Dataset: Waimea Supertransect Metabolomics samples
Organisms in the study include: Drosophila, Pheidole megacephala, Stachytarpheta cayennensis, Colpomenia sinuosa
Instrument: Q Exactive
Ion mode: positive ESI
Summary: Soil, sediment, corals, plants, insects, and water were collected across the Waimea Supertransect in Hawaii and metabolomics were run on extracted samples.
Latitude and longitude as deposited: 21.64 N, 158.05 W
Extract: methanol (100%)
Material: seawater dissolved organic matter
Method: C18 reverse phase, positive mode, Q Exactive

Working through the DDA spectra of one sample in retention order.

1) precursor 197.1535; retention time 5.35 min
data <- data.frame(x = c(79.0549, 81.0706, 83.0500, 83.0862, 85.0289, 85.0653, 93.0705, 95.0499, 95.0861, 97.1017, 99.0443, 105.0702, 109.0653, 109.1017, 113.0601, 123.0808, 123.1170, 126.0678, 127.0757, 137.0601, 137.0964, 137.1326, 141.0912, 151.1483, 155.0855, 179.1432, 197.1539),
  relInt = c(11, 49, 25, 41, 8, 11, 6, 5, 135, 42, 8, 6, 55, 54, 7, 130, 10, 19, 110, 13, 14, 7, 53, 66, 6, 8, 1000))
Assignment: Ion formula C12H21O2+; adduct and structure open. Confidence 1.00.
Annotated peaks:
79.0549 C6H7+ (loss of C6H14O2)
81.0706 C6H9+ (loss of C6H12O2)
83.0500 C5H7O+ (loss of C7H14O)
83.0862 C6H11+ (loss of C6H10O2)
85.0289 C4H5O2+ (loss of C8H16)
85.0653 C5H9O+ (loss of C7H12O)
93.0705 C7H9+ (loss of C5H12O2)
95.0861 C7H11+ (loss of C5H10O2)
97.1017 C7H13+ (loss of C5H8O2)
99.0443 C5H7O2+ (loss of C7H14)
105.0702 C8H9+ (loss of C4H12O2)
109.0653 C7H9O+ (loss of C5H12O)
109.1017 C8H13+ (loss of C4H8O2)
113.0601 C6H9O2+ (loss of C6H12)
123.0808 C8H11O+ (loss of C4H10O)
123.1170 C9H15+ (loss of C3H6O2)
127.0757 C7H11O2+ (loss of C5H10)
137.0964 C9H13O+ (loss of C3H8O)
137.1326 C10H17+ (loss of C2H4O2)
141.0912 C8H13O2+ (loss of C4H8)
151.1483 C11H19+ (loss of CH2O2)
179.1432 C12H19O+ (loss of H2O)
197.1539 C12H21O2+ precursor

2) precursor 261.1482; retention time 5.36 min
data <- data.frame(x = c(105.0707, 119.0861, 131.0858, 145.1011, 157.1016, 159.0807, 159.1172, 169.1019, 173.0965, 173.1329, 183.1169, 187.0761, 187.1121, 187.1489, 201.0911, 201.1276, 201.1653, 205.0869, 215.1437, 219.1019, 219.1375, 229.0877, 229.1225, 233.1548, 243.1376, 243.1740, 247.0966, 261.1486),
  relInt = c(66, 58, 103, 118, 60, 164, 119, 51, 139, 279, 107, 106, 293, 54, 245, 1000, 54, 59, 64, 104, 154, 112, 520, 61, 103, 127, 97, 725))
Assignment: Ion formula C16H21O3+; adduct and structure open. Confidence 1.00.
Annotated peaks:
105.0707 C8H9+ (loss of C8H12O3)
119.0861 C9H11+ (loss of C7H10O3)
131.0858 C10H11+ (loss of C6H10O3)
145.1011 C11H13+ (loss of C5H8O3)
157.1016 C12H13+ (loss of C4H8O3)
159.0807 C11H11O+ (loss of C5H10O2)
159.1172 C12H15+ (loss of C4H6O3)
169.1019 C13H13+ (loss of C3H8O3)
173.0965 C12H13O+ (loss of C4H8O2)
173.1329 C13H17+ (loss of C3H4O3)
183.1169 C14H15+ (loss of C2H6O3)
187.0761 C12H11O2+ (loss of C4H10O)
187.1121 C13H15O+ (loss of C3H6O2)
187.1489 C14H19+ (loss of C2H2O3)
201.0911 C13H13O2+ (loss of C3H8O)
201.1276 C14H17O+ (loss of C2H4O2)
205.0869 C12H13O3+ (loss of C4H8)
215.1437 C15H19O+ (loss of CH2O2)
219.1019 C13H15O3+ (loss of C3H6)
229.1225 C15H17O2+ (loss of CH4O)
233.1548 C15H21O2+ (loss of CO)
243.1376 C16H19O2+ (loss of H2O)
261.1486 C16H21O3+ precursor

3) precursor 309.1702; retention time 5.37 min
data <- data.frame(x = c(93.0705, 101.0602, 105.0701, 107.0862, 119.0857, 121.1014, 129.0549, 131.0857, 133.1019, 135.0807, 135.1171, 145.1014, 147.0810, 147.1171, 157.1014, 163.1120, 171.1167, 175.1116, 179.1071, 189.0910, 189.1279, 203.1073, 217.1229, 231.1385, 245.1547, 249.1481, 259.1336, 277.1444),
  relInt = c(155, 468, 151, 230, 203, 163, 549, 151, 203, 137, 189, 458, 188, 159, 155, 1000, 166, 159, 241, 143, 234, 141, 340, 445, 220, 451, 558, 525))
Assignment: Ion formula C17H25O5+; adduct and structure open. Confidence 1.00.
Annotated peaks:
93.0705 C7H9+
101.0602 C5H9O2+
105.0701 C8H9+
107.0862 C8H11+
119.0857 C9H11+ (loss of C8H14O5)
121.1014 C9H13+ (loss of C8H12O5)
129.0549 C6H9O3+ (loss of C11H16O2)
131.0857 C10H11+ (loss of C7H14O5)
133.1019 C10H13+ (loss of C7H12O5)
135.0807 C9H11O+ (loss of C8H14O4)
135.1171 C10H15+ (loss of C7H10O5)
145.1014 C11H13+ (loss of C6H12O5)
147.0810 C10H11O+ (loss of C7H14O4)
147.1171 C11H15+ (loss of C6H10O5)
157.1014 C12H13+ (loss of C5H12O5)
163.1120 C11H15O+ (loss of C6H10O4)
171.1167 C13H15+ (loss of C4H10O5)
175.1116 C12H15O+ (loss of C5H10O4)
179.1071 C11H15O2+ (loss of C6H10O3)
189.0910 C12H13O2+ (loss of C5H12O3)
189.1279 C13H17O+ (loss of C4H8O4)
203.1073 C13H15O2+ (loss of C4H10O3)
217.1229 C14H17O2+ (loss of C3H8O3)
231.1385 C15H19O2+ (loss of C2H6O3)
245.1547 C16H21O2+ (loss of CH2O2 + H2O)
259.1336 C16H19O3+ (loss of CH6O2)
277.1444 C16H21O4+ (loss of CH4O)

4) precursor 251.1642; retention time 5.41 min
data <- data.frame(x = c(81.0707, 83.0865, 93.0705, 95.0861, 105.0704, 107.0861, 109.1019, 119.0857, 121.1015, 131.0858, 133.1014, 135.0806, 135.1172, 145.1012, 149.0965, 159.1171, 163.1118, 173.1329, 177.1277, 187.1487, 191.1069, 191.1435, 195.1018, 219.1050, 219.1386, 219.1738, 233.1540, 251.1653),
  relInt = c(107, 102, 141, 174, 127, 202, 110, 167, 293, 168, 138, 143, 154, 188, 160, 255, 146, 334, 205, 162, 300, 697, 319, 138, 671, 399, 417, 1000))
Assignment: Likely formula C15H22O3 ([M+H]+, ion C15H23O3+). Confidence 0.76.
Annotated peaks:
81.0707 C6H9+ (loss of C9H14O3)
83.0865 C6H11+ (loss of C9H12O3)
93.0705 C7H9+ (loss of C8H14O3)
95.0861 C7H11+ (loss of C8H12O3)
105.0704 C8H9+ (loss of C7H14O3)
107.0861 C8H11+ (loss of C7H12O3)
109.1019 C8H13+ (loss of C7H10O3)
119.0857 C9H11+ (loss of C6H12O3)
121.1015 C9H13+ (loss of C6H10O3)
131.0858 C10H11+ (loss of C5H12O3)
133.1014 C10H13+ (loss of C5H10O3)
135.0806 C9H11O+ (loss of C6H12O2)
135.1172 C10H15+ (loss of C5H8O3)
145.1012 C11H13+ (loss of C4H10O3)
149.0965 C10H13O+ (loss of C5H10O2)
159.1171 C12H15+ (loss of C3H8O3)
163.1118 C11H15O+ (loss of C4H8O2)
173.1329 C13H17+ (loss of C2H6O3)
177.1277 C12H17O+ (loss of C3H6O2)
187.1487 C14H19+ (loss of CH2O2 + H2O)
191.1069 C12H15O2+ (loss of C3H8O)
191.1435 C13H19O+ (loss of C2H4O2)
195.1018 C11H15O3+ (loss of C4H8)
219.1386 C14H19O2+ (loss of CH4O)
233.1540 C15H21O2+ (loss of H2O)
251.1653 C15H23O3+ precursor

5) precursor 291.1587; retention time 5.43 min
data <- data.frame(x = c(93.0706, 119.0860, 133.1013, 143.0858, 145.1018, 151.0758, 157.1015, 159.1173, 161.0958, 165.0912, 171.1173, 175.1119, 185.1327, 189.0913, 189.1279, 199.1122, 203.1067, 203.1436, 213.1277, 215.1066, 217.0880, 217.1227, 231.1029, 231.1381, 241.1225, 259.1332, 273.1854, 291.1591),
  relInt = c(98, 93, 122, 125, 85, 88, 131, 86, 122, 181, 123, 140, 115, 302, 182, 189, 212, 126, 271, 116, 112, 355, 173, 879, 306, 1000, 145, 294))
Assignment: Ion formula C17H23O4+; adduct and structure open. Confidence 1.00.
Annotated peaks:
93.0706 C7H9+ (loss of C10H14O4)
119.0860 C9H11+ (loss of C8H12O4)
133.1013 C10H13+ (loss of C7H10O4)
143.0858 C11H11+ (loss of C6H12O4)
145.1018 C11H13+ (loss of C6H10O4)
151.0758 C9H11O2+ (loss of C8H12O2)
157.1015 C12H13+ (loss of C5H10O4)
159.1173 C12H15+ (loss of C5H8O4)
161.0958 C11H13O+ (loss of C6H10O3)
165.0912 C10H13O2+ (loss of C7H10O2)
171.1173 C13H15+ (loss of C4H8O4)
175.1119 C12H15O+ (loss of C5H8O3)
185.1327 C14H17+ (loss of C3H6O4)
189.0913 C12H13O2+ (loss of C5H10O2)
189.1279 C13H17O+ (loss of C4H6O3)
199.1122 C14H15O+ (loss of C3H8O3)
203.1067 C13H15O2+ (loss of C4H8O2)
203.1436 C14H19O+ (loss of C3H4O3)
213.1277 C15H17O+ (loss of C2H6O3)
215.1066 C14H15O2+ (loss of C3H8O2)
217.1227 C14H17O2+ (loss of C3H6O2)
231.1029 C14H15O3+ (loss of C3H8O)
231.1381 C15H19O2+ (loss of C2H4O2)
241.1225 C16H17O2+ (loss of CH6O2)
259.1332 C16H19O3+ (loss of CH4O)
291.1591 C17H23O4+ precursor

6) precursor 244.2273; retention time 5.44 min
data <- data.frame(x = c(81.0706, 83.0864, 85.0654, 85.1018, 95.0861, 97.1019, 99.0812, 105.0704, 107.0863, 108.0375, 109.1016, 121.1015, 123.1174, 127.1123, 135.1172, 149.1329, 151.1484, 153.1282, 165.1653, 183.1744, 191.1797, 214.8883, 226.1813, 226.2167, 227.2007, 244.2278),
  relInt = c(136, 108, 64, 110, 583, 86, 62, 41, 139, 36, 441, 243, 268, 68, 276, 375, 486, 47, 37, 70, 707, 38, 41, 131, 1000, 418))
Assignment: Ion formula C14H30NO2+; adduct and structure open. Confidence 1.00.
Annotated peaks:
81.0706 C6H9+ (loss of C8H21NO2)
83.0864 C6H11+ (loss of C8H19NO2)
85.0654 C5H9O+ (loss of C9H21NO)
85.1018 C6H13+ (loss of C8H17NO2)
95.0861 C7H11+ (loss of C7H19NO2)
97.1019 C7H13+ (loss of C7H17NO2)
99.0812 C6H11O+ (loss of C8H19NO)
105.0704 C8H9+ (loss of C6H21NO2)
107.0863 C8H11+ (loss of C6H19NO2)
109.1016 C8H13+ (loss of C6H17NO2)
121.1015 C9H13+ (loss of C5H17NO2)
123.1174 C9H15+ (loss of C5H15NO2)
127.1123 C8H15O+ (loss of C6H15NO)
149.1329 C11H17+ (loss of C3H13NO2)
151.1484 C11H19+ (loss of C3H11NO2)
183.1744 C12H23O+ (loss of C2H7NO)
191.1797 C14H23+ (loss of 2 H2O + NH3)
226.2167 C14H28NO+ (loss of H2O)
227.2007 C14H27O2+ (loss of NH3)
244.2278 C14H30NO2+ precursor

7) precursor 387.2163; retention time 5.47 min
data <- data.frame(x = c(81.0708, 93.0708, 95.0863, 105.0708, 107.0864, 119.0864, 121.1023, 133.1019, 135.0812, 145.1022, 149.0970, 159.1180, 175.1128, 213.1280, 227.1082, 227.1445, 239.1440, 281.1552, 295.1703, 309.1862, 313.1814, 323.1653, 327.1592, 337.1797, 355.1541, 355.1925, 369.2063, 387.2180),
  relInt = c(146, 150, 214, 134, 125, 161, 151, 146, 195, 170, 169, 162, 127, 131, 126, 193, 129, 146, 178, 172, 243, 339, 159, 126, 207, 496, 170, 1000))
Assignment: Ion formula C23H31O5+; adduct and structure open. Confidence 0.99.
Annotated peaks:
81.0708 C6H9+
93.0708 C7H9+
95.0863 C7H11+
105.0708 C8H9+
107.0864 C8H11+
119.0864 C9H11+
121.1023 C9H13+
133.1019 C10H13+
135.0812 C9H11O+
145.1022 C11H13+
149.0970 C10H13O+
159.1180 C12H15+
175.1128 C12H15O+
213.1280 C15H17O+ (loss of C8H14O4)
227.1082 C15H15O2+ (loss of C8H16O3)
227.1445 C16H19O+ (loss of C7H12O4)
239.1440 C17H19O+ (loss of C6H12O4)
281.1552 C19H21O2+ (loss of C4H10O3)
295.1703 C20H23O2+ (loss of C3H8O3)
309.1862 C21H25O2+ (loss of C2H6O3)
313.1814 C20H25O3+ (loss of C3H6O2)
323.1653 C21H23O3+ (loss of C2H8O2)
327.1592 C20H23O4+ (loss of C3H8O)
337.1797 C22H25O3+ (loss of CH6O2)
355.1925 C22H27O4+ (loss of CH4O)
369.2063 C23H29O4+ (loss of H2O)
387.2180 C23H31O5+ precursor

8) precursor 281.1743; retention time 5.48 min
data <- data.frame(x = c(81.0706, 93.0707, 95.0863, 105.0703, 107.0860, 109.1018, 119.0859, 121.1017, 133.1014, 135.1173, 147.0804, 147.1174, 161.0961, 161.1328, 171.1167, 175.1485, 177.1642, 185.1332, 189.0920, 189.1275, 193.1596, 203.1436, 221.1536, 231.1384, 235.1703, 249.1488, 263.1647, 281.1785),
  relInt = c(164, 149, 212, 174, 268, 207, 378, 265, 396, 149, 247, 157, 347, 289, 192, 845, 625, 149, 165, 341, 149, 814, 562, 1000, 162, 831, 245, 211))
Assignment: Ion formula C16H25O4+; adduct and structure open. Confidence 1.00.
Annotated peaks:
81.0706 C6H9+
93.0707 C7H9+ (loss of C9H16O4)
95.0863 C7H11+ (loss of C9H14O4)
105.0703 C8H9+ (loss of C8H16O4)
107.0860 C8H11+ (loss of C8H14O4)
109.1018 C8H13+ (loss of C8H12O4)
119.0859 C9H11+ (loss of C7H14O4)
121.1017 C9H13+ (loss of C7H12O4)
133.1014 C10H13+ (loss of C6H12O4)
135.1173 C10H15+ (loss of C6H10O4)
147.0804 C10H11O+ (loss of C6H14O3)
147.1174 C11H15+ (loss of C5H10O4)
161.0961 C11H13O+ (loss of C5H12O3)
161.1328 C12H17+ (loss of C4H8O4)
171.1167 C13H15+ (loss of C3H10O4)
175.1485 C13H19+ (loss of C3H6O4)
177.1642 C13H21+ (loss of C3H4O4)
185.1332 C14H17+ (loss of C2H8O4)
189.1275 C13H17O+ (loss of C3H8O3)
193.1596 C13H21O+ (loss of C3H4O3)
203.1436 C14H19O+ (loss of C2H6O3)
221.1536 C14H21O2+ (loss of C2H4O2)
231.1384 C15H19O2+ (loss of CH6O2)
235.1703 C15H23O2+ (loss of CH2O2)
249.1488 C15H21O3+ (loss of CH4O)
263.1647 C16H23O3+ (loss of H2O)
281.1785 C16H25O4+ precursor

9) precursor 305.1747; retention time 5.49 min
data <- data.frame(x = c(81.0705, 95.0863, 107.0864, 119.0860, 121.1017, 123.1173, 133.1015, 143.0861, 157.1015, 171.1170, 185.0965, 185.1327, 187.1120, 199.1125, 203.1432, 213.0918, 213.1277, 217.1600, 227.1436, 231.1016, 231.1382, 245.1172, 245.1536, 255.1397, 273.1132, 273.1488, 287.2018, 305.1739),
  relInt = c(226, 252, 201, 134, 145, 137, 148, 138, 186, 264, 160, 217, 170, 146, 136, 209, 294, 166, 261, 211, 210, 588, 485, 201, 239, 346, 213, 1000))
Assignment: Not annotated.

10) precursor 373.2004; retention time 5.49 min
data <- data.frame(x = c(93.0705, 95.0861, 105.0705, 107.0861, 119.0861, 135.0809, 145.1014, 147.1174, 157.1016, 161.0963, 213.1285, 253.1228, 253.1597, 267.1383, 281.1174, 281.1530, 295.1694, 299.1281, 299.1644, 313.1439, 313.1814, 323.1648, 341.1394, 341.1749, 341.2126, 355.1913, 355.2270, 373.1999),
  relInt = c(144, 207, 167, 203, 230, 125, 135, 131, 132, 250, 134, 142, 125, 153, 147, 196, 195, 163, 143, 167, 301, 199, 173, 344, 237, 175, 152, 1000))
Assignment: No annotation.

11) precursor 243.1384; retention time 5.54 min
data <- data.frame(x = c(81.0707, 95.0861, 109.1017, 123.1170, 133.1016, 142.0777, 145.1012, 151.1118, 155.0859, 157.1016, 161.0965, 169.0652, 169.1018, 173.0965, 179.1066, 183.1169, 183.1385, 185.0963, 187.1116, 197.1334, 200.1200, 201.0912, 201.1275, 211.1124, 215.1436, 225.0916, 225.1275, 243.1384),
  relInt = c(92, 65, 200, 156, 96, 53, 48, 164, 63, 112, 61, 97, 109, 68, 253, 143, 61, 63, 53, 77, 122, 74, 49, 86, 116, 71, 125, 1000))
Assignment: Best ion formula, uncertain: C16H19O2+. Confidence 0.89.
Annotated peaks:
81.0707 C6H9+ (loss of C10H10O2)
95.0861 C7H11+ (loss of C9H8O2)
109.1017 C8H13+ (loss of C8H6O2)
123.1170 C9H15+ (loss of C7H4O2)
133.1016 C10H13+ (loss of C6H6O2)
142.0777 C11H10+•
145.1012 C11H13+ (loss of C5H6O2)
151.1118 C10H15O+ (loss of C6H4O)
155.0859 C12H11+ (loss of C4H8O2)
157.1016 C12H13+ (loss of C4H6O2)
161.0965 C11H13O+ (loss of C5H6O)
169.0652 C12H9O+ (loss of C4H10O)
169.1018 C13H13+ (loss of C3H6O2)
173.0965 C12H13O+ (loss of C4H6O)
179.1066 C11H15O2+ (loss of C5H4)
183.1169 C14H15+ (loss of C2H4O2)
185.0963 C13H13O+ (loss of C3H6O)
187.1116 C13H15O+ (loss of C3H4O)
197.1334 C15H17+ (loss of CH2O2)
200.1200 C14H16O+•
201.0912 C13H13O2+ (loss of C3H6)
201.1275 C14H17O+ (loss of C2H2O)
211.1124 C15H15O+ (loss of CH4O)
215.1436 C15H19O+ (loss of CO)
225.1275 C16H17O+ (loss of H2O)
243.1384 C16H19O2+ precursor

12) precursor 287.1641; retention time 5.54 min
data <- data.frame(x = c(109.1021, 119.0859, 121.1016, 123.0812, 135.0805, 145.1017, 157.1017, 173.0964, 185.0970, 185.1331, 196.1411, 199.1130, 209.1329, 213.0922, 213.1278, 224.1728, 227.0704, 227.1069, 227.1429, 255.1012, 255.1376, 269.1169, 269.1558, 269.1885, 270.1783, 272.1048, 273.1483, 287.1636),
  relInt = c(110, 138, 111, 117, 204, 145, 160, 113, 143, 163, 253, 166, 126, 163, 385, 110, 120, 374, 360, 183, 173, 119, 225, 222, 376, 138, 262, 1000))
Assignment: Ion formula C18H23O3+; adduct and structure open. Confidence 0.98.
Annotated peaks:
109.1021 C8H13+ (loss of C10H10O3)
119.0859 C9H11+ (loss of C9H12O3)
121.1016 C9H13+ (loss of C9H10O3)
123.0812 C8H11O+ (loss of C10H12O2)
135.0805 C9H11O+ (loss of C9H12O2)
145.1017 C11H13+ (loss of C7H10O3)
157.1017 C12H13+ (loss of C6H10O3)
173.0964 C12H13O+ (loss of C6H10O2)
185.0970 C13H13O+ (loss of C5H10O2)
185.1331 C14H17+ (loss of C4H6O3)
199.1130 C14H15O+ (loss of C4H8O2)
209.1329 C16H17+ (loss of C2H6O3)
213.0922 C14H13O2+ (loss of C4H10O)
213.1278 C15H17O+ (loss of C3H6O2)
227.1069 C15H15O2+ (loss of C3H8O)
227.1429 C16H19O+ (loss of C2H4O2)
269.1558 C18H21O2+ (loss of H2O)
273.1483 C17H21O3+ (loss of CH2)
287.1636 C18H23O3+ precursor

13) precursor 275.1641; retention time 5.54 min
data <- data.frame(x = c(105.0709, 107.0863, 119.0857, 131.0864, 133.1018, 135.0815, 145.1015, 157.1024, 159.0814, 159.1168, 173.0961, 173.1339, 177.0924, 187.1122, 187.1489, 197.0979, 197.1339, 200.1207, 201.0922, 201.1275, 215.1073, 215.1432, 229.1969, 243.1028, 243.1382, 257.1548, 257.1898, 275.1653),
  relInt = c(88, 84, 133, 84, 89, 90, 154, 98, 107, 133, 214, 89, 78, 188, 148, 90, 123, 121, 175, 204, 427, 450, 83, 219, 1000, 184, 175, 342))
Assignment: Ion formula C17H23O3+; adduct and structure open. Confidence 0.99.
Annotated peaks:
105.0709 C8H9+ (loss of C9H14O3)
107.0863 C8H11+ (loss of C9H12O3)
119.0857 C9H11+ (loss of C8H12O3)
131.0864 C10H11+ (loss of C7H12O3)
133.1018 C10H13+ (loss of C7H10O3)
135.0815 C9H11O+ (loss of C8H12O2)
145.1015 C11H13+ (loss of C6H10O3)
157.1024 C12H13+ (loss of C5H10O3)
159.0814 C11H11O+ (loss of C6H12O2)
159.1168 C12H15+ (loss of C5H8O3)
173.0961 C12H13O+ (loss of C5H10O2)
173.1339 C13H17+ (loss of C4H6O3)
177.0924 C11H13O2+ (loss of C6H10O)
187.1122 C13H15O+ (loss of C4H8O2)
187.1489 C14H19+ (loss of C3H4O3)
197.1339 C15H17+ (loss of C2H6O3)
200.1207 C14H16O+•
201.0922 C13H13O2+ (loss of C4H10O)
201.1275 C14H17O+ (loss of C3H6O2)
215.1073 C14H15O2+ (loss of C3H8O)
215.1432 C15H19O+ (loss of C2H4O2)
243.1382 C16H19O2+ (loss of CH4O)
257.1548 C17H21O2+ (loss of H2O)
275.1653 C17H23O3+ precursor

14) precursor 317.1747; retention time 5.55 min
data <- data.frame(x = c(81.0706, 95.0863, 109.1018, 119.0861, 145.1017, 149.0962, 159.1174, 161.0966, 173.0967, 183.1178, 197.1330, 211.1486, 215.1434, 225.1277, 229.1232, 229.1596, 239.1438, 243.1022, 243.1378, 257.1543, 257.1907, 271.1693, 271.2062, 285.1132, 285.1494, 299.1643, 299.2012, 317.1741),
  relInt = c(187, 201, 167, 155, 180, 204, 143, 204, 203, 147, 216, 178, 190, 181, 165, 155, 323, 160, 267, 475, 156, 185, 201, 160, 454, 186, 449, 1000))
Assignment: Ion formula C19H25O4+; adduct and structure open. Confidence 1.00.
Annotated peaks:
81.0706 C6H9+
95.0863 C7H11+
109.1018 C8H13+
119.0861 C9H11+ (loss of C10H14O4)
145.1017 C11H13+ (loss of C8H12O4)
149.0962 C10H13O+ (loss of C9H12O3)
159.1174 C12H15+ (loss of C7H10O4)
161.0966 C11H13O+ (loss of C8H12O3)
173.0967 C12H13O+ (loss of C7H12O3)
183.1178 C14H15+ (loss of C5H10O4)
197.1330 C15H17+ (loss of C4H8O4)
211.1486 C16H19+ (loss of C3H6O4)
215.1434 C15H19O+ (loss of C4H6O3)
225.1277 C16H17O+ (loss of C3H8O3)
229.1232 C15H17O2+ (loss of C4H8O2)
229.1596 C16H21O+ (loss of C3H4O3)
239.1438 C17H19O+ (loss of C2H6O3)
243.1022 C15H15O3+ (loss of C4H10O)
243.1378 C16H19O2+ (loss of C3H6O2)
257.1543 C17H21O2+ (loss of C2H4O2)
271.1693 C18H23O2+ (loss of CH2O2)
285.1494 C18H21O3+ (loss of CH4O)
299.1643 C19H23O3+ (loss of H2O)
317.1741 C19H25O4+ precursor

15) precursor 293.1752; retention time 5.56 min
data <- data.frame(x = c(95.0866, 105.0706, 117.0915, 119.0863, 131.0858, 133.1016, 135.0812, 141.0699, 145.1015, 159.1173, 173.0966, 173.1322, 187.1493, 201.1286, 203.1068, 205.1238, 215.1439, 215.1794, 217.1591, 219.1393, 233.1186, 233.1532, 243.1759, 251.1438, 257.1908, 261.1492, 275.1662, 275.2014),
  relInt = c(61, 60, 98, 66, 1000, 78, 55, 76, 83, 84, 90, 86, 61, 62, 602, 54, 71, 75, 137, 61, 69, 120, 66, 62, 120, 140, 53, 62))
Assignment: Ion formula C17H25O4+; adduct and structure open. Confidence 1.00.
Annotated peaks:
95.0866 C7H11+ (loss of C10H14O4)
105.0706 C8H9+ (loss of C9H16O4)
117.0915 C6H13O2+ (loss of C11H12O2)
119.0863 C9H11+ (loss of C8H14O4)
131.0858 C10H11+ (loss of C7H14O4)
133.1016 C10H13+ (loss of C7H12O4)
135.0812 C9H11O+ (loss of C8H14O3)
141.0699 C11H9+ (loss of C6H16O4)
145.1015 C11H13+ (loss of C6H12O4)
159.1173 C12H15+ (loss of C5H10O4)
173.0966 C12H13O+ (loss of C5H12O3)
173.1322 C13H17+ (loss of C4H8O4)
187.1493 C14H19+ (loss of C3H6O4)
201.1286 C14H17O+ (loss of C3H8O3)
203.1068 C13H15O2+ (loss of C4H10O2)
205.1238 C13H17O2+ (loss of C4H8O2)
215.1439 C15H19O+ (loss of C2H6O3)
215.1794 C16H23+ (loss of CH2O4)
217.1591 C15H21O+ (loss of C2H4O3)
219.1393 C14H19O2+ (loss of C3H6O2)
233.1186 C14H17O3+ (loss of C3H8O)
261.1492 C16H21O3+ (loss of CH4O)
275.1662 C17H23O3+ (loss of H2O)

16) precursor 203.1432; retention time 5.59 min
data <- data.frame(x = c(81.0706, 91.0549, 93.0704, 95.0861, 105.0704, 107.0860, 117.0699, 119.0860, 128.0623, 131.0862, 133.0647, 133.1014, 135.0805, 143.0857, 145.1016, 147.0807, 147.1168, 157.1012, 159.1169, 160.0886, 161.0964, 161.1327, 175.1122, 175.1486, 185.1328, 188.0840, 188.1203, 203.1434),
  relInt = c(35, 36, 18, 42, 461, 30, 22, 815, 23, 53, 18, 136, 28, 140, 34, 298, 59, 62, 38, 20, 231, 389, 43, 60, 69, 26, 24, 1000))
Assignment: Ion formula C14H19O+; adduct and structure open. Confidence 1.00.
Annotated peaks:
81.0706 C6H9+ (loss of C8H10O)
91.0549 C7H7+ (loss of C7H12O)
95.0861 C7H11+ (loss of C7H8O)
105.0704 C8H9+ (loss of C6H10O)
119.0860 C9H11+ (loss of C5H8O)
131.0862 C10H11+ (loss of C4H8O)
133.1014 C10H13+ (loss of C4H6O)
143.0857 C11H11+ (loss of C3H8O)
145.1016 C11H13+ (loss of C3H6O)
147.0807 C10H11O+ (loss of C4H8)
147.1168 C11H15+ (loss of C3H4O)
157.1012 C12H13+ (loss of C2H6O)
159.1169 C12H15+ (loss of C2H4O)
161.0964 C11H13O+ (loss of C3H6)
161.1327 C12H17+ (loss of C2H2O)
175.1122 C12H15O+ (loss of C2H4)
175.1486 C13H19+ (loss of CO)
185.1328 C14H17+ (loss of H2O)
203.1434 C14H19O+ precursor

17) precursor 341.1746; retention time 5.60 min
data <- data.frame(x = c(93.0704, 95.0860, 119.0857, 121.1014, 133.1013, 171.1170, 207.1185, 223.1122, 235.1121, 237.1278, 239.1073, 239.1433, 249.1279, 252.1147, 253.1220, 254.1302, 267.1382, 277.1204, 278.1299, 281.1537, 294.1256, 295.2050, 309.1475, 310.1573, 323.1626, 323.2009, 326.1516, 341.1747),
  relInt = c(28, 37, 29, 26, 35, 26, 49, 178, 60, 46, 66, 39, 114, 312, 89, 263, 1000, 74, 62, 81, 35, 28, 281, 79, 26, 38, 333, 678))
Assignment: Ion formula C21H25O4+; adduct and structure open. Confidence 0.99.
Annotated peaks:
207.1185 C16H15+ (loss of C5H10O4)
223.1122 C16H15O+ (loss of C5H10O3)
235.1121 C17H15O+ (loss of C4H10O3)
237.1278 C17H17O+ (loss of C4H8O3)
239.1073 C16H15O2+ (loss of C5H10O2)
249.1279 C18H17O+ (loss of C3H8O3)
252.1147 C17H16O2+•
253.1220 C17H17O2+ (loss of C4H8O2)
254.1302 C17H18O2+•
267.1382 C18H19O2+ (loss of C3H6O2)
281.1537 C19H21O2+ (loss of C2H4O2)
326.1516 C20H22O4+•
341.1747 C21H25O4+ precursor

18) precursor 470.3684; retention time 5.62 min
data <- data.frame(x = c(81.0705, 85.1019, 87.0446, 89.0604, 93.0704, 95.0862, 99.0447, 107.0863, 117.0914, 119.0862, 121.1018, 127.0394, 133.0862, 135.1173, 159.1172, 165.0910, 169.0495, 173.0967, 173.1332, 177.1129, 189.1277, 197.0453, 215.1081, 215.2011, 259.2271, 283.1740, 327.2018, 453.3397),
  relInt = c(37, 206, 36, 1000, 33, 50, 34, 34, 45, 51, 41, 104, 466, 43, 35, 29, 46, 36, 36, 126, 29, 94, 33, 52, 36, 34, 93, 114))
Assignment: Likely formula C23H48O8 ([M+NH4]+, ion C23H52NO8+). Likely class: Organooxygen compounds. Confidence 0.95.
Annotated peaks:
85.1019 C6H13+
89.0604 C4H9O2+
95.0862 C7H11+
117.0914 C6H13O2+
119.0862 C9H11+
121.1018 C9H13+
127.0394 C6H7O3+
133.0862 C6H13O3+
135.1173 C10H15+
169.0495 C8H9O4+
177.1129 C8H17O4+
215.2011 C13H27O2+
327.2018 C14H31O8+ (loss of C9H21N)
Candidates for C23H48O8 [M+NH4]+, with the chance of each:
0.60 CCCCCCCCCOCCOCCOCCOCCOCCOCCOCCO
0.40 something else

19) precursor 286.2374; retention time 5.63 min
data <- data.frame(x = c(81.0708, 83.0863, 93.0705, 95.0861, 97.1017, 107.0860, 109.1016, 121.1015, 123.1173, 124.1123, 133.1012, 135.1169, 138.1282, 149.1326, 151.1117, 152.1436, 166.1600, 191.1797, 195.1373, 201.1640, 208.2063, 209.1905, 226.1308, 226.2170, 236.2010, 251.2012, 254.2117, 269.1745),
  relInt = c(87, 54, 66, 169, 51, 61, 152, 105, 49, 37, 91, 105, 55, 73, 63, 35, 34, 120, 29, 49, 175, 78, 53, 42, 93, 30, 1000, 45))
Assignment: Ion formula C16H32NO3+; adduct and structure open. Confidence 1.00.
Annotated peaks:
81.0708 C6H9+
83.0863 C6H11+
93.0705 C7H9+ (loss of C9H23NO3)
95.0861 C7H11+ (loss of C9H21NO3)
97.1017 C7H13+ (loss of C9H19NO3)
107.0860 C8H11+ (loss of C8H21NO3)
109.1016 C8H13+ (loss of C8H19NO3)
121.1015 C9H13+ (loss of C7H19NO3)
123.1173 C9H15+ (loss of C7H17NO3)
133.1012 C10H13+ (loss of C6H19NO3)
135.1169 C10H15+ (loss of C6H17NO3)
138.1282 C9H16N+ (loss of C7H16O3)
149.1326 C11H17+ (loss of C5H15NO3)
151.1117 C10H15O+ (loss of C6H17NO2)
191.1797 C14H23+ (loss of C2H9NO3)
201.1640 C15H21+ (loss of CH11NO3)
208.2063 C14H26N+ (loss of C2H6O3)
209.1905 C14H25O+ (loss of C2H7NO2)
226.2170 C14H28NO+ (loss of C2H4O2)
236.2010 C15H26NO+ (loss of CH6O2)
254.2117 C15H28NO2+ (loss of CH4O)

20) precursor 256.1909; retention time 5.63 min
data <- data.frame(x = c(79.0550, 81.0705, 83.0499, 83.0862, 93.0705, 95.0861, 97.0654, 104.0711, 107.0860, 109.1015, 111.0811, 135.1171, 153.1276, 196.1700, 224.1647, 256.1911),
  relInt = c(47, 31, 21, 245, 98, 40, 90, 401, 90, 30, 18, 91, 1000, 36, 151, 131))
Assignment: Likely formula C14H25NO3 ([M+H]+, ion C14H26NO3+). Confidence 0.92.
Annotated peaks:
79.0550 C6H7+ (loss of C8H19NO3)
83.0862 C6H11+ (loss of C8H15NO3)
93.0705 C7H9+ (loss of C7H17NO3)
95.0861 C7H11+ (loss of C7H15NO3)
97.0654 C6H9O+ (loss of C8H17NO2)
104.0711 C4H10NO2+ (loss of C10H16O)
107.0860 C8H11+ (loss of C6H15NO3)
135.1171 C10H15+ (loss of C4H11NO3)
153.1276 C10H17O+ (loss of C4H9NO2)
224.1647 C13H22NO2+ (loss of CH4O)
256.1911 C14H26NO3+ precursor
Candidates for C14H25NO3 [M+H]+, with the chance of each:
0.15 CCCCCCCC=CC(=O)NC(C)C(=O)OC (in silico)
0.85 something else

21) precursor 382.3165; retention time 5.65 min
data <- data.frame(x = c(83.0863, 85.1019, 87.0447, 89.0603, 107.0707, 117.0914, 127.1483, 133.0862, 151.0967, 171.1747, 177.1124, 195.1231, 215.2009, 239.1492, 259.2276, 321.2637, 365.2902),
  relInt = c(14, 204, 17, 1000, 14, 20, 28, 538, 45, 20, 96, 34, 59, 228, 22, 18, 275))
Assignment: Likely formula C19H40O6 ([M+NH4]+, ion C19H44NO6+). Likely class: Organooxygen compounds. Confidence 1.00.
Annotated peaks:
85.1019 C6H13+
89.0603 C4H9O2+
133.0862 C6H13O3+
151.0967 C6H15O4+
177.1124 C8H17O4+
239.1492 C10H23O6+ (loss of C9H21N)
365.2902 C19H41O6+ (loss of NH3)
Candidates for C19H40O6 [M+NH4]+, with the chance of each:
0.30 3,6,9,12,15-Pentaoxatetracosan-1-ol, CCCCCCCCCOCCOCCOCCOCCOCCO
0.05 CC(C)CCCCCCOCCOCCOCCOCCOCCO
0.03 CCCCCC(C)CCOCCOCCOCCOCCOCCO
0.62 something else

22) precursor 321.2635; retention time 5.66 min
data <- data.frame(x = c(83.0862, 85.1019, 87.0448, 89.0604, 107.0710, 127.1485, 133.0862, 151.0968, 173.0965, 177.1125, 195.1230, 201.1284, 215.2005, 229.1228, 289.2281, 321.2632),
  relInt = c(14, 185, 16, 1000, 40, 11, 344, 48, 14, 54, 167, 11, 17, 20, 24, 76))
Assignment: Ion formula C17H37O5+; adduct and structure open. Confidence 1.00.
Annotated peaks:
85.1019 C6H13+
107.0710 C4H11O3+
151.0968 C6H15O4+ (loss of C11H22O)
195.1230 C8H19O5+ (loss of C9H18)
321.2632 C17H37O5+ precursor
